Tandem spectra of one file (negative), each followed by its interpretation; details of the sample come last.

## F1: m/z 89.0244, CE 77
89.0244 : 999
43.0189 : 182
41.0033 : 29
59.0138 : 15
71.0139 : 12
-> The ion is C3H5O3-. Retention time: 531 s.
Peaks: 41.0033 C2HO-; 43.0189 C2H3O-; 59.0138 C2H3O2-; 71.0139 C3H3O2-; 89.0244 precursor

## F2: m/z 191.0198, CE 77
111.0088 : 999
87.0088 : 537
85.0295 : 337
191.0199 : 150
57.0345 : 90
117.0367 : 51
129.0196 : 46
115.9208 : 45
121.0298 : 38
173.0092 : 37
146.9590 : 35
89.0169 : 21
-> Neutral formula C6H8O7 ([M-H]-); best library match Citric acid, SMILES O=C(O)CC(O)(CC(=O)O)C(=O)O. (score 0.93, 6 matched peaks). Retention time: 531 s.
Peaks: 57.0345 C3H5O-; 85.0295 C4H5O2-; 87.0088 C3H3O3-; 111.0088 C5H3O3-; 129.0196 C5H5O4-; 173.0092 C6H5O6-; 191.0199 precursor

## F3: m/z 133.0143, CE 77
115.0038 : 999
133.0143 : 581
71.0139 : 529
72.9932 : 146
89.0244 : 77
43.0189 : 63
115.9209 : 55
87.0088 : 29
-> C4H6O5, seen as [M-H]-. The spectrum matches Malic acid, O=C(O)CC(O)C(=O)O (MSI level 2). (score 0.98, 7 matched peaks). Retention time: 534 s.
Peaks: 43.0189 C2H3O-; 71.0139 C3H3O2-; 72.9932 C2HO3-; 87.0088 C3H3O3-; 89.0244 C3H5O3-; 115.0038 C4H3O4-; 133.0143 precursor

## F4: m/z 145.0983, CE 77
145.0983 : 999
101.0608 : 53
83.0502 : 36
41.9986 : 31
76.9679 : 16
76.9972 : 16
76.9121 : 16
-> The ion is C6H13N2O2-. Retention time: 534 s.
Structure candidates for C6H14N2O2 [M-H]-, most likely first: 2-(hydrazinylmethyl)pentanoic acid, CCCC(CNN)C(=O)O, p=0.12; none of these, p=0.88
Peaks: 41.9986 CNO-; 83.0502 C5H7O-; 101.0608 C5H9O2-; 145.0983 precursor

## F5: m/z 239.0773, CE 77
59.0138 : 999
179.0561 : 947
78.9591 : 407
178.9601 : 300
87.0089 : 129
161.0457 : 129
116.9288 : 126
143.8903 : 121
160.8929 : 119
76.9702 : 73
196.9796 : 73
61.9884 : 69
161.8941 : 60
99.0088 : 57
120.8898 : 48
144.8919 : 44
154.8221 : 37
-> The ion is C8H15O8-. Retention time: 535 s.
Peaks: 59.0138 C2H3O2-; 87.0089 C3H3O3-; 99.0088 C4H3O3-; 161.0457 C6H9O5-; 179.0561 C6H11O6-

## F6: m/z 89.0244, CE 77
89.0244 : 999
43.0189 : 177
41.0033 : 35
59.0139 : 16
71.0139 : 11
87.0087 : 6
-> The ion is C3H5O3-. Retention time: 536 s.
Peaks: 41.0033 C2HO-; 43.0189 C2H3O-; 59.0139 C2H3O2-; 71.0139 C3H3O2-; 89.0244 precursor

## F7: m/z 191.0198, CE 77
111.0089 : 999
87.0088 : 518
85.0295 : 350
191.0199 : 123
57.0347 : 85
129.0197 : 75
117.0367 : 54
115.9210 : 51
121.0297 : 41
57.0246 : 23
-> [M-H]-, C6H8O7, C(=O)(O)C(O)(CC(=O)O)CC(=O)O, Citric acid [level 2]. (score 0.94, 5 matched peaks). Retention time: 536 s.
Peaks: 57.0347 C3H5O-; 85.0295 C4H5O2-; 87.0088 C3H3O3-; 111.0089 C5H3O3-; 129.0197 C5H5O4-; 191.0199 precursor

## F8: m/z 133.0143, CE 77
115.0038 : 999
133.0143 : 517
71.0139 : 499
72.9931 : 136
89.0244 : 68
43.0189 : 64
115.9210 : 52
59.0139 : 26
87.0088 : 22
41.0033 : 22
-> Level 2: Malic acid | C4H6O5 | [M-H]- | O=C(O)CC(O)C(=O)O. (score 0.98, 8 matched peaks). Retention time: 539 s.
Peaks: 41.0033 C2HO-; 43.0189 C2H3O-; 59.0139 C2H3O2- acetate or sugar cross-ring ion; 71.0139 C3H3O2-; 72.9931 C2HO3-; 87.0088 C3H3O3-; 89.0244 C3H5O3-; 115.0038 C4H3O4-; 133.0143 precursor

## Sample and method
Sample origin: Mus musculus
MS platform: Thermo orbitrap exploris 240
Sample: time: 24 h; material: differentiated brown adipocytes; genotype: MBC knockout; treatment: 13C-labelled BCAA (Leu, Ile, Val) tracer; chromatography: HILIC; ACQUITY UPLC BEH Amide (100 × 2.1mm, 1.7um); Cell
Project: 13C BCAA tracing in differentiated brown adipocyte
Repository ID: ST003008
